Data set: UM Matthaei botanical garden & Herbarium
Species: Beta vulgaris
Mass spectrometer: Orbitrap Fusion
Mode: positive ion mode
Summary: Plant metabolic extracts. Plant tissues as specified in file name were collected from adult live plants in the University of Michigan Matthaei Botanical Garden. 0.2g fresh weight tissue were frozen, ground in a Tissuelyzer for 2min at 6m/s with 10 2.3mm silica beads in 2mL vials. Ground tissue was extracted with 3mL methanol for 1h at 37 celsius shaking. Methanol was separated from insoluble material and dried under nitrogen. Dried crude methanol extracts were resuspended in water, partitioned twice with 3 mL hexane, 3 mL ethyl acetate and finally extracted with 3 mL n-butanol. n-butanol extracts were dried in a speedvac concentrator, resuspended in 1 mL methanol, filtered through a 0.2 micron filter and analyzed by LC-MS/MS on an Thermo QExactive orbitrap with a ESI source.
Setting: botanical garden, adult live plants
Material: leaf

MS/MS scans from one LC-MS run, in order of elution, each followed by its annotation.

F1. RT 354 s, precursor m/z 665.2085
# dominant
313.070 [C17H13O6+]
# major
533.165 [C26H29O12+]
# minor
295.060 [C17H11O5+]; 337.071 [C19H13O6+]; 379.081 [C21H15O7+]; 433.113 [C21H21O10+]; 445.113 [C22H21O10+]; 497.144 [C26H25O10+]; 515.155 [C26H27O11+]; 665.207 [C31H37O16+ precursor]
-> Likely formula C31H36O16 ([M+H]+, ion C31H37O16+). Class: Flavonoids.

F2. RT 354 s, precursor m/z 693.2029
# dominant
313.070 [C17H13O6+]; 369.097 [C20H17O7+]; 531.148 [C26H27O12+]
# major
309.075 [C18H13O5+]; 433.112 [C21H21O10+]; 561.160 [C27H29O13+]
# minor
351.087 [C20H15O6+]; 415.102 [C21H19O9+]; 543.149 [C27H27O12+]; 693.201 [C32H37O17+ precursor]
-> Likely formula C32H36O17 ([M+H]+, ion C32H37O17+).

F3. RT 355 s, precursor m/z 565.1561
# dominant
433.112 [C21H21O10+]
# major
313.071 [C17H13O6+]; 415.102 [C21H19O9+]; 565.155 [C26H29O14+ precursor]
# minor
271.061 [C15H11O5+]; 337.070 [C19H13O6+]; 343.079; 397.091 [C21H17O8+]; 433.054 [C23H13O9+]
# trace
367.080 [C20H15O7+]
-> Likely formula C26H28O14 ([M+H]+, ion C26H29O14+).
Chance of each structure for C26H28O14 [M+H]+: O=c1cc(-c2ccc(O)cc2)oc2c(C3OC(CO)C(O)C(O)C3OC3OCC(O)C(O)C3O)c(O)cc(O)c12 34%; Isovitexin 2''-O-arabinoside, O=c1cc(-c2ccc(O)cc2)oc2cc(O)c(C3OC(CO)C(O)C(O)C3OC3OCC(O)C(O)C3O)c(O)c12 13%; something else 53%

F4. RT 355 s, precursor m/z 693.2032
# dominant
313.070 [C17H13O6+]; 561.160 [C27H29O13+]
# major
531.149 [C26H27O12+]; 543.150 [C27H27O12+]
# minor
295.060 [C17H11O5+]; 337.070 [C19H13O6+]; 369.097 [C20H17O7+]; 433.113 [C21H21O10+]; 525.140 [C27H25O11+]; 693.202 [C32H37O17+ precursor]
-> Likely formula C32H36O17 ([M+H]+, ion C32H37O17+).

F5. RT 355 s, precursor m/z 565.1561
# dominant
433.113 [C21H21O10+]
# major
313.070 [C17H13O6+]; 415.102 [C21H19O9+]; 565.154 [C26H29O14+ precursor]
# minor
283.059 [C16H11O5+]; 337.069; 367.081 [C20H15O7+]; 397.091 [C21H17O8+]; 445.113 [C22H21O10+]
# trace
295.059 [C17H11O5+]
-> Likely formula C26H28O14 ([M+H]+, ion C26H29O14+).
Chance of each structure for C26H28O14 [M+H]+: O=c1cc(-c2ccc(O)cc2)oc2c(C3OC(CO)C(O)C(O)C3OC3OCC(O)C(O)C3O)c(O)cc(O)c12 34%; Isovitexin 2''-O-arabinoside, O=c1cc(-c2ccc(O)cc2)oc2cc(O)c(C3OC(CO)C(O)C(O)C3OC3OCC(O)C(O)C3O)c(O)c12 13%; something else 53%

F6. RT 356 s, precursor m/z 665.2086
# dominant
313.070 [C17H13O6+]
# major
533.165 [C26H29O12+]
# minor
295.060 [C17H11O5+]; 337.070 [C19H13O6+]; 379.080 [C21H15O7+]; 445.114 [C22H21O10+]; 459.091 [C22H19O11+]; 497.145 [C26H25O10+]; 515.154 [C26H27O11+]; 665.209 [C31H37O16+ precursor]
-> Likely formula C31H36O16 ([M+H]+, ion C31H37O16+). Class: Flavonoids.

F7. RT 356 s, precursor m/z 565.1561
# dominant
433.113 [C21H21O10+]
# major
313.070 [C17H13O6+]; 415.102 [C21H19O9+]; 565.155 [C26H29O14+ precursor]
# minor
337.071 [C19H13O6+]; 367.082 [C20H15O7+]; 379.080; 397.092 [C21H17O8+]
-> Likely formula C26H28O14 ([M+H]+, ion C26H29O14+).
Chance of each structure for C26H28O14 [M+H]+: O=c1cc(-c2ccc(O)cc2)oc2c(C3OC(CO)C(O)C(O)C3OC3OCC(O)C(O)C3O)c(O)cc(O)c12 34%; Isovitexin 2''-O-arabinoside, O=c1cc(-c2ccc(O)cc2)oc2cc(O)c(C3OC(CO)C(O)C(O)C3OC3OCC(O)C(O)C3O)c(O)c12 13%; something else 53%

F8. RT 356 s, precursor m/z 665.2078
# dominant
313.070 [C17H13O6+]
# major
533.165 [C26H29O12+]
# minor
295.059 [C17H11O5+]; 337.070 [C19H13O6+]; 339.086 [C19H15O6+]; 379.081 [C21H15O7+]; 445.111 [C22H21O10+]; 497.145 [C26H25O10+]; 515.154 [C26H27O11+]; 665.209 [C31H37O16+ precursor]
-> Likely formula C31H36O16 ([M+H]+, ion C31H37O16+). Class: Flavonoids.

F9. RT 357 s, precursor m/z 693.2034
# dominant
313.070 [C17H13O6+]; 561.160 [C27H29O13+]
# major
295.060 [C17H11O5+]; 525.139 [C27H25O11+]; 531.150 [C26H27O12+]; 543.149 [C27H27O12+]
# minor
283.060 [C16H11O5+]; 337.071 [C19H13O6+]; 369.096 [C20H17O7+]; 693.203 [C32H37O17+ precursor]
-> Likely formula C32H36O17 ([M+H]+, ion C32H37O17+).

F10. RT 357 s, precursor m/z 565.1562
# dominant
433.113 [C21H21O10+]
# major
313.070 [C17H13O6+]; 397.092 [C21H17O8+]; 415.102 [C21H19O9+]; 565.155 [C26H29O14+ precursor]
# minor
283.060 [C16H11O5+]; 337.070 [C19H13O6+]; 367.081 [C20H15O7+]
# trace
351.088 [C20H15O6+]; 379.081
-> Likely formula C26H28O14 ([M+H]+, ion C26H29O14+).
Chance of each structure for C26H28O14 [M+H]+: O=c1cc(-c2ccc(O)cc2)oc2c(C3OC(CO)C(O)C(O)C3OC3OCC(O)C(O)C3O)c(O)cc(O)c12 34%; Isovitexin 2''-O-arabinoside, O=c1cc(-c2ccc(O)cc2)oc2cc(O)c(C3OC(CO)C(O)C(O)C3OC3OCC(O)C(O)C3O)c(O)c12 13%; something else 53%

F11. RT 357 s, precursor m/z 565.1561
# dominant
433.112 [C21H21O10+]
# major
313.070 [C17H13O6+]; 415.102 [C21H19O9+]; 565.155 [C26H29O14+ precursor]
# minor
283.060 [C16H11O5+]; 295.061 [C17H11O5+]; 337.069 [C19H13O6+]; 367.081 [C20H15O7+]; 397.092 [C21H17O8+]
-> Likely formula C26H28O14 ([M+H]+, ion C26H29O14+).
Chance of each structure for C26H28O14 [M+H]+: O=c1cc(-c2ccc(O)cc2)oc2c(C3OC(CO)C(O)C(O)C3OC3OCC(O)C(O)C3O)c(O)cc(O)c12 34%; Isovitexin 2''-O-arabinoside, O=c1cc(-c2ccc(O)cc2)oc2cc(O)c(C3OC(CO)C(O)C(O)C3OC3OCC(O)C(O)C3O)c(O)c12 13%; something else 53%

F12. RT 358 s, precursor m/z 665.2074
# dominant
413.122 [C22H21O8+]; 533.164 [C26H29O12+]
# major
497.144 [C26H25O10+]; 515.154 [C26H27O11+]; 665.204 [C31H37O16+ precursor]
# minor
313.070 [C17H13O6+]; 397.092 [C21H17O8+]; 415.104 [C21H19O9+]; 437.123 [C24H21O8+]; 467.131
-> Likely formula C31H36O16 ([M+H]+, ion C31H37O16+). Class: Flavonoids.

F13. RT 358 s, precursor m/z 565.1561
# dominant
433.112 [C21H21O10+]
# major
313.070 [C17H13O6+]; 415.102 [C21H19O9+]; 565.155 [C26H29O14+ precursor]
# minor
283.059 [C16H11O5+]; 337.070 [C19H13O6+]; 367.081 [C20H15O7+]; 379.083; 397.091 [C21H17O8+]
# trace
343.082 [C18H15O7+]
-> Likely formula C26H28O14 ([M+H]+, ion C26H29O14+).
Chance of each structure for C26H28O14 [M+H]+: O=c1cc(-c2ccc(O)cc2)oc2c(C3OC(CO)C(O)C(O)C3OC3OCC(O)C(O)C3O)c(O)cc(O)c12 34%; Isovitexin 2''-O-arabinoside, O=c1cc(-c2ccc(O)cc2)oc2cc(O)c(C3OC(CO)C(O)C(O)C3OC3OCC(O)C(O)C3O)c(O)c12 13%; something else 53%

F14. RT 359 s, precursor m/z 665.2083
# dominant
413.122 [C22H21O8+]; 533.165 [C26H29O12+]
# major
497.144 [C26H25O10+]; 515.154 [C26H27O11+]; 665.206 [C31H37O16+ precursor]
# minor
313.071 [C17H13O6+]; 337.071 [C19H13O6+]; 397.092 [C21H17O8+]; 437.124 [C24H21O8+]; 467.135 [C25H23O9+]
-> Likely formula C31H36O16 ([M+H]+, ion C31H37O16+). Class: Flavonoids.

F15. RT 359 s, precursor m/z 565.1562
# dominant
433.113 [C21H21O10+]
# major
313.071 [C17H13O6+]; 415.102 [C21H19O9+]; 565.155 [C26H29O14+ precursor]
# minor
283.060 [C16H11O5+]; 337.071 [C19H13O6+]; 367.081 [C20H15O7+]; 379.080; 397.090 [C21H17O8+]
-> Likely formula C26H28O14 ([M+H]+, ion C26H29O14+).
Chance of each structure for C26H28O14 [M+H]+: O=c1cc(-c2ccc(O)cc2)oc2c(C3OC(CO)C(O)C(O)C3OC3OCC(O)C(O)C3O)c(O)cc(O)c12 34%; Isovitexin 2''-O-arabinoside, O=c1cc(-c2ccc(O)cc2)oc2cc(O)c(C3OC(CO)C(O)C(O)C3OC3OCC(O)C(O)C3O)c(O)c12 13%; something else 53%

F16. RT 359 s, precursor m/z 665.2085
# dominant
413.123 [C22H21O8+]; 533.164 [C26H29O12+]
# major
497.144 [C26H25O10+]; 515.156 [C26H27O11+]; 665.208 [C31H37O16+ precursor]
# minor
110.996; 189.242; 313.071 [C17H13O6+]; 467.133 [C25H23O9+]; 652.081
-> Likely formula C31H36O16 ([M+H]+, ion C31H37O16+). Class: Flavonoids.

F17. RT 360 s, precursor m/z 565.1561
# dominant
433.113 [C21H21O10+]
# major
313.070 [C17H13O6+]; 415.102 [C21H19O9+]; 565.155 [C26H29O14+ precursor]
# minor
283.060 [C16H11O5+]; 337.070 [C19H13O6+]; 367.081 [C20H15O7+]; 379.082; 397.090; 445.109
-> Likely formula C26H28O14 ([M+H]+, ion C26H29O14+).
Chance of each structure for C26H28O14 [M+H]+: O=c1cc(-c2ccc(O)cc2)oc2c(C3OC(CO)C(O)C(O)C3OC3OCC(O)C(O)C3O)c(O)cc(O)c12 34%; Isovitexin 2''-O-arabinoside, O=c1cc(-c2ccc(O)cc2)oc2cc(O)c(C3OC(CO)C(O)C(O)C3OC3OCC(O)C(O)C3O)c(O)c12 13%; something else 53%

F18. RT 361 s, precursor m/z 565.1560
# dominant
433.113 [C21H21O10+]
# major
313.071 [C17H13O6+]; 415.102 [C21H19O9+]; 565.155 [C26H29O14+ precursor]
# minor
295.059 [C17H11O5+]; 337.070 [C19H13O6+]; 367.078; 397.090
# trace
379.081
-> Likely formula C26H28O14 ([M+H]+, ion C26H29O14+).
Chance of each structure for C26H28O14 [M+H]+: O=c1cc(-c2ccc(O)cc2)oc2c(C3OC(CO)C(O)C(O)C3OC3OCC(O)C(O)C3O)c(O)cc(O)c12 34%; Isovitexin 2''-O-arabinoside, O=c1cc(-c2ccc(O)cc2)oc2cc(O)c(C3OC(CO)C(O)C(O)C3OC3OCC(O)C(O)C3O)c(O)c12 13%; something else 53%

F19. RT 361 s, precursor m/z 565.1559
# dominant
433.113 [C21H21O10+]
# major
313.070 [C17H13O6+]; 415.102 [C21H19O9+]; 565.154 [C26H29O14+ precursor]
# minor
283.059; 337.071 [C19H13O6+]; 343.080 [C18H15O7+]; 367.080 [C20H15O7+]; 379.081; 397.091 [C21H17O8+]
-> Likely formula C26H28O14 ([M+H]+, ion C26H29O14+).
Chance of each structure for C26H28O14 [M+H]+: O=c1cc(-c2ccc(O)cc2)oc2c(C3OC(CO)C(O)C(O)C3OC3OCC(O)C(O)C3O)c(O)cc(O)c12 34%; Isovitexin 2''-O-arabinoside, O=c1cc(-c2ccc(O)cc2)oc2cc(O)c(C3OC(CO)C(O)C(O)C3OC3OCC(O)C(O)C3O)c(O)c12 13%; something else 53%

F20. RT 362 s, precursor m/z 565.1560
# dominant
433.112 [C21H21O10+]
# major
313.070 [C17H13O6+]; 415.102 [C21H19O9+]; 565.155 [C26H29O14+ precursor]
# minor
283.060 [C16H11O5+]; 337.070 [C19H13O6+]; 367.080 [C20H15O7+]; 397.092 [C21H17O8+]; 445.115 [C22H21O10+]
# trace
271.061 [C15H11O5+]
-> Likely formula C26H28O14 ([M+H]+, ion C26H29O14+).
Chance of each structure for C26H28O14 [M+H]+: O=c1cc(-c2ccc(O)cc2)oc2c(C3OC(CO)C(O)C(O)C3OC3OCC(O)C(O)C3O)c(O)cc(O)c12 34%; Isovitexin 2''-O-arabinoside, O=c1cc(-c2ccc(O)cc2)oc2cc(O)c(C3OC(CO)C(O)C(O)C3OC3OCC(O)C(O)C3O)c(O)c12 13%; something else 53%

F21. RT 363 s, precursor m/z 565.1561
# dominant
433.112 [C21H21O10+]
# major
313.070 [C17H13O6+]; 415.101 [C21H19O9+]; 565.155 [C26H29O14+ precursor]
# minor
295.061 [C17H11O5+]; 337.071 [C19H13O6+]; 367.081 [C20H15O7+]; 379.081; 397.092 [C21H17O8+]
# trace
445.115 [C22H21O10+]
-> Likely formula C26H28O14 ([M+H]+, ion C26H29O14+).
Chance of each structure for C26H28O14 [M+H]+: O=c1cc(-c2ccc(O)cc2)oc2c(C3OC(CO)C(O)C(O)C3OC3OCC(O)C(O)C3O)c(O)cc(O)c12 34%; Isovitexin 2''-O-arabinoside, O=c1cc(-c2ccc(O)cc2)oc2cc(O)c(C3OC(CO)C(O)C(O)C3OC3OCC(O)C(O)C3O)c(O)c12 13%; something else 53%

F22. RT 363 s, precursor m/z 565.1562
# dominant
433.112 [C21H21O10+]
# major
313.070 [C17H13O6+]; 415.101 [C21H19O9+]; 565.155 [C26H29O14+ precursor]
# minor
337.070 [C19H13O6+]; 367.081 [C20H15O7+]; 397.092 [C21H17O8+]
# trace
379.084
-> Likely formula C26H28O14 ([M+H]+, ion C26H29O14+).
Chance of each structure for C26H28O14 [M+H]+: O=c1cc(-c2ccc(O)cc2)oc2c(C3OC(CO)C(O)C(O)C3OC3OCC(O)C(O)C3O)c(O)cc(O)c12 34%; Isovitexin 2''-O-arabinoside, O=c1cc(-c2ccc(O)cc2)oc2cc(O)c(C3OC(CO)C(O)C(O)C3OC3OCC(O)C(O)C3O)c(O)c12 13%; something else 53%

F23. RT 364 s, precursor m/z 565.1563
# dominant
433.113 [C21H21O10+]
# major
313.070 [C17H13O6+]; 415.101 [C21H19O9+]; 565.155 [C26H29O14+ precursor]
# minor
337.072 [C19H13O6+]; 367.081 [C20H15O7+]; 379.082; 397.092 [C21H17O8+]; 445.113 [C22H21O10+]
-> Likely formula C26H28O14 ([M+H]+, ion C26H29O14+).
Chance of each structure for C26H28O14 [M+H]+: O=c1cc(-c2ccc(O)cc2)oc2c(C3OC(CO)C(O)C(O)C3OC3OCC(O)C(O)C3O)c(O)cc(O)c12 34%; Isovitexin 2''-O-arabinoside, O=c1cc(-c2ccc(O)cc2)oc2cc(O)c(C3OC(CO)C(O)C(O)C3OC3OCC(O)C(O)C3O)c(O)c12 13%; something else 53%

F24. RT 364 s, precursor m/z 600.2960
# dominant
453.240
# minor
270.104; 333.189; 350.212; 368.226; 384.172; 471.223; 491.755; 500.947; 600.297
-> Unknown.

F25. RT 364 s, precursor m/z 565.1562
# dominant
433.112 [C21H21O10+]
# major
313.070 [C17H13O6+]; 415.102 [C21H19O9+]; 565.156 [C26H29O14+ precursor]
# minor
337.070 [C19H13O6+]; 367.082 [C20H15O7+]; 397.092 [C21H17O8+]; 433.171; 445.113 [C22H21O10+]
# trace
283.058
-> Likely formula C26H28O14 ([M+H]+, ion C26H29O14+).
Chance of each structure for C26H28O14 [M+H]+: O=c1cc(-c2ccc(O)cc2)oc2c(C3OC(CO)C(O)C(O)C3OC3OCC(O)C(O)C3O)c(O)cc(O)c12 34%; Isovitexin 2''-O-arabinoside, O=c1cc(-c2ccc(O)cc2)oc2cc(O)c(C3OC(CO)C(O)C(O)C3OC3OCC(O)C(O)C3O)c(O)c12 13%; something else 53%

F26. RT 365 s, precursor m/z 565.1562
# dominant
433.113 [C21H21O10+]
# major
313.070 [C17H13O6+]; 397.091 [C21H17O8+]; 415.102 [C21H19O9+]; 565.154 [C26H29O14+ precursor]
# minor
337.070 [C19H13O6+]; 367.081 [C20H15O7+]; 379.082; 433.054 [C23H13O9+]; 445.112 [C22H21O10+]
-> Likely formula C26H28O14 ([M+H]+, ion C26H29O14+).
Chance of each structure for C26H28O14 [M+H]+: O=c1cc(-c2ccc(O)cc2)oc2c(C3OC(CO)C(O)C(O)C3OC3OCC(O)C(O)C3O)c(O)cc(O)c12 34%; Isovitexin 2''-O-arabinoside, O=c1cc(-c2ccc(O)cc2)oc2cc(O)c(C3OC(CO)C(O)C(O)C3OC3OCC(O)C(O)C3O)c(O)c12 13%; something else 53%

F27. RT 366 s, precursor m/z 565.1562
# dominant
433.112 [C21H21O10+]
# major
313.070 [C17H13O6+]; 415.102 [C21H19O9+]; 565.154 [C26H29O14+ precursor]
# minor
337.070 [C19H13O6+]; 367.081 [C20H15O7+]; 379.080; 397.091 [C21H17O8+]
# trace
445.116
-> Likely formula C26H28O14 ([M+H]+, ion C26H29O14+).
Chance of each structure for C26H28O14 [M+H]+: O=c1cc(-c2ccc(O)cc2)oc2c(C3OC(CO)C(O)C(O)C3OC3OCC(O)C(O)C3O)c(O)cc(O)c12 34%; Isovitexin 2''-O-arabinoside, O=c1cc(-c2ccc(O)cc2)oc2cc(O)c(C3OC(CO)C(O)C(O)C3OC3OCC(O)C(O)C3O)c(O)c12 13%; something else 53%

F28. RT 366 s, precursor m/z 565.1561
# dominant
433.113 [C21H21O10+]
# major
313.070 [C17H13O6+]; 415.102 [C21H19O9+]; 565.154 [C26H29O14+ precursor]
# minor
337.071 [C19H13O6+]; 343.083 [C18H15O7+]; 367.080 [C20H15O7+]; 379.081; 397.091 [C21H17O8+]; 445.117
-> Likely formula C26H28O14 ([M+H]+, ion C26H29O14+).
Chance of each structure for C26H28O14 [M+H]+: O=c1cc(-c2ccc(O)cc2)oc2c(C3OC(CO)C(O)C(O)C3OC3OCC(O)C(O)C3O)c(O)cc(O)c12 34%; Isovitexin 2''-O-arabinoside, O=c1cc(-c2ccc(O)cc2)oc2cc(O)c(C3OC(CO)C(O)C(O)C3OC3OCC(O)C(O)C3O)c(O)c12 13%; something else 53%

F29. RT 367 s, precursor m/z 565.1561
# dominant
433.113 [C21H21O10+]
# major
313.070 [C17H13O6+]; 415.102 [C21H19O9+]; 565.153 [C26H29O14+ precursor]
# minor
283.060 [C16H11O5+]; 337.069; 367.082 [C20H15O7+]; 379.082; 397.091 [C21H17O8+]
-> Likely formula C26H28O14 ([M+H]+, ion C26H29O14+).
Chance of each structure for C26H28O14 [M+H]+: O=c1cc(-c2ccc(O)cc2)oc2c(C3OC(CO)C(O)C(O)C3OC3OCC(O)C(O)C3O)c(O)cc(O)c12 34%; Isovitexin 2''-O-arabinoside, O=c1cc(-c2ccc(O)cc2)oc2cc(O)c(C3OC(CO)C(O)C(O)C3OC3OCC(O)C(O)C3O)c(O)c12 13%; something else 53%

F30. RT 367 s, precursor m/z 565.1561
# dominant
433.113 [C21H21O10+]
# major
313.070 [C17H13O6+]; 415.102 [C21H19O9+]; 565.156 [C26H29O14+ precursor]
# minor
337.071 [C19H13O6+]; 367.081 [C20H15O7+]; 379.081; 397.093 [C21H17O8+]
# trace
283.060 [C16H11O5+]
-> Likely formula C26H28O14 ([M+H]+, ion C26H29O14+).
Chance of each structure for C26H28O14 [M+H]+: O=c1cc(-c2ccc(O)cc2)oc2c(C3OC(CO)C(O)C(O)C3OC3OCC(O)C(O)C3O)c(O)cc(O)c12 34%; Isovitexin 2''-O-arabinoside, O=c1cc(-c2ccc(O)cc2)oc2cc(O)c(C3OC(CO)C(O)C(O)C3OC3OCC(O)C(O)C3O)c(O)c12 13%; something else 53%

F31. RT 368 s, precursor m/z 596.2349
# dominant
149.023 [C8H5O3+]
# major
89.060 [C4H9O2+]; 473.145
# minor
133.086 [C6H13O3+]; 193.050 [C10H9O4+]; 237.075 [C12H13O5+]; 281.102 [C14H17O6+]
-> Likely formula C28H34O13 ([M+NH4]+, ion C28H38NO13+).
Chance of each structure for C28H34O13 [M+NH4]+: O=C(OCCOCCO)c1ccccc1C(=O)OCCOCCOC(=O)c1ccccc1C(=O)OCCOCCO 27%; something else 73%

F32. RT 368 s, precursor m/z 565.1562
# dominant
433.113 [C21H21O10+]
# major
313.070 [C17H13O6+]; 397.092 [C21H17O8+]; 415.103 [C21H19O9+]; 565.154 [C26H29O14+ precursor]
# minor
283.060 [C16H11O5+]; 337.069; 367.081 [C20H15O7+]
# trace
343.080 [C18H15O7+]; 379.082
-> Likely formula C26H28O14 ([M+H]+, ion C26H29O14+).
Chance of each structure for C26H28O14 [M+H]+: O=c1cc(-c2ccc(O)cc2)oc2c(C3OC(CO)C(O)C(O)C3OC3OCC(O)C(O)C3O)c(O)cc(O)c12 34%; Isovitexin 2''-O-arabinoside, O=c1cc(-c2ccc(O)cc2)oc2cc(O)c(C3OC(CO)C(O)C(O)C3OC3OCC(O)C(O)C3O)c(O)c12 13%; something else 53%

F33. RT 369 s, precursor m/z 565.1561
# dominant
433.113 [C21H21O10+]
# major
313.070 [C17H13O6+]; 397.092 [C21H17O8+]; 415.102 [C21H19O9+]; 565.154 [C26H29O14+ precursor]
# minor
337.070 [C19H13O6+]; 343.082 [C18H15O7+]; 367.082 [C20H15O7+]; 379.079
# trace
351.085 [C20H15O6+]
-> Likely formula C26H28O14 ([M+H]+, ion C26H29O14+).
Chance of each structure for C26H28O14 [M+H]+: O=c1cc(-c2ccc(O)cc2)oc2c(C3OC(CO)C(O)C(O)C3OC3OCC(O)C(O)C3O)c(O)cc(O)c12 34%; Isovitexin 2''-O-arabinoside, O=c1cc(-c2ccc(O)cc2)oc2cc(O)c(C3OC(CO)C(O)C(O)C3OC3OCC(O)C(O)C3O)c(O)c12 13%; something else 53%

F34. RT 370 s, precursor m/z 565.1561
# dominant
433.113 [C21H21O10+]
# major
313.070 [C17H13O6+]; 397.091 [C21H17O8+]; 415.102 [C21H19O9+]; 565.155 [C26H29O14+ precursor]
# minor
283.059 [C16H11O5+]; 295.061 [C17H11O5+]; 337.070 [C19H13O6+]; 367.082 [C20H15O7+]; 379.080
-> Likely formula C26H28O14 ([M+H]+, ion C26H29O14+).
Chance of each structure for C26H28O14 [M+H]+: O=c1cc(-c2ccc(O)cc2)oc2c(C3OC(CO)C(O)C(O)C3OC3OCC(O)C(O)C3O)c(O)cc(O)c12 34%; Isovitexin 2''-O-arabinoside, O=c1cc(-c2ccc(O)cc2)oc2cc(O)c(C3OC(CO)C(O)C(O)C3OC3OCC(O)C(O)C3O)c(O)c12 13%; something else 53%

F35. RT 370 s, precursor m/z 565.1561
# dominant
313.071 [C17H13O6+]; 433.113 [C21H21O10+]
# major
415.102 [C21H19O9+]; 565.154 [C26H29O14+ precursor]
# minor
283.060 [C16H11O5+]; 337.070 [C19H13O6+]; 343.081 [C18H15O7+]; 367.081 [C20H15O7+]; 397.092 [C21H17O8+]
-> Likely formula C26H28O14 ([M+H]+, ion C26H29O14+).
Chance of each structure for C26H28O14 [M+H]+: O=c1cc(-c2ccc(O)cc2)oc2c(C3OC(CO)C(O)C(O)C3OC3OCC(O)C(O)C3O)c(O)cc(O)c12 34%; Isovitexin 2''-O-arabinoside, O=c1cc(-c2ccc(O)cc2)oc2cc(O)c(C3OC(CO)C(O)C(O)C3OC3OCC(O)C(O)C3O)c(O)c12 13%; something else 53%

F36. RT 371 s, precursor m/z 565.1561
# dominant
433.112 [C21H21O10+]
# major
313.070 [C17H13O6+]; 415.103 [C21H19O9+]; 565.155 [C26H29O14+ precursor]
# minor
283.060 [C16H11O5+]; 367.081 [C20H15O7+]; 379.082; 397.092 [C21H17O8+]
# trace
82.932; 337.072 [C19H13O6+]
-> Likely formula C26H28O14 ([M+H]+, ion C26H29O14+).
Chance of each structure for C26H28O14 [M+H]+: O=c1cc(-c2ccc(O)cc2)oc2c(C3OC(CO)C(O)C(O)C3OC3OCC(O)C(O)C3O)c(O)cc(O)c12 34%; Isovitexin 2''-O-arabinoside, O=c1cc(-c2ccc(O)cc2)oc2cc(O)c(C3OC(CO)C(O)C(O)C3OC3OCC(O)C(O)C3O)c(O)c12 13%; something else 53%

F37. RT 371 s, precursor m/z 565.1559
# dominant
433.113 [C21H21O10+]
# major
313.070 [C17H13O6+]; 415.102 [C21H19O9+]; 565.154 [C26H29O14+ precursor]
# minor
337.071 [C19H13O6+]; 367.080 [C20H15O7+]; 397.093 [C21H17O8+]; 445.111
# trace
283.060 [C16H11O5+]; 379.079
-> Likely formula C26H28O14 ([M+H]+, ion C26H29O14+).
Chance of each structure for C26H28O14 [M+H]+: O=c1cc(-c2ccc(O)cc2)oc2c(C3OC(CO)C(O)C(O)C3OC3OCC(O)C(O)C3O)c(O)cc(O)c12 34%; Isovitexin 2''-O-arabinoside, O=c1cc(-c2ccc(O)cc2)oc2cc(O)c(C3OC(CO)C(O)C(O)C3OC3OCC(O)C(O)C3O)c(O)c12 13%; something else 53%

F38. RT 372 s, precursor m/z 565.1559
# dominant
433.112 [C21H21O10+]
# major
313.070 [C17H13O6+]; 415.102 [C21H19O9+]; 565.154 [C26H29O14+ precursor]
# minor
283.059 [C16H11O5+]; 337.069 [C19H13O6+]; 367.081 [C20H15O7+]; 379.082; 397.093 [C21H17O8+]
# trace
343.080 [C18H15O7+]
-> Likely formula C26H28O14 ([M+H]+, ion C26H29O14+).
Chance of each structure for C26H28O14 [M+H]+: O=c1cc(-c2ccc(O)cc2)oc2c(C3OC(CO)C(O)C(O)C3OC3OCC(O)C(O)C3O)c(O)cc(O)c12 34%; Isovitexin 2''-O-arabinoside, O=c1cc(-c2ccc(O)cc2)oc2cc(O)c(C3OC(CO)C(O)C(O)C3OC3OCC(O)C(O)C3O)c(O)c12 13%; something else 53%
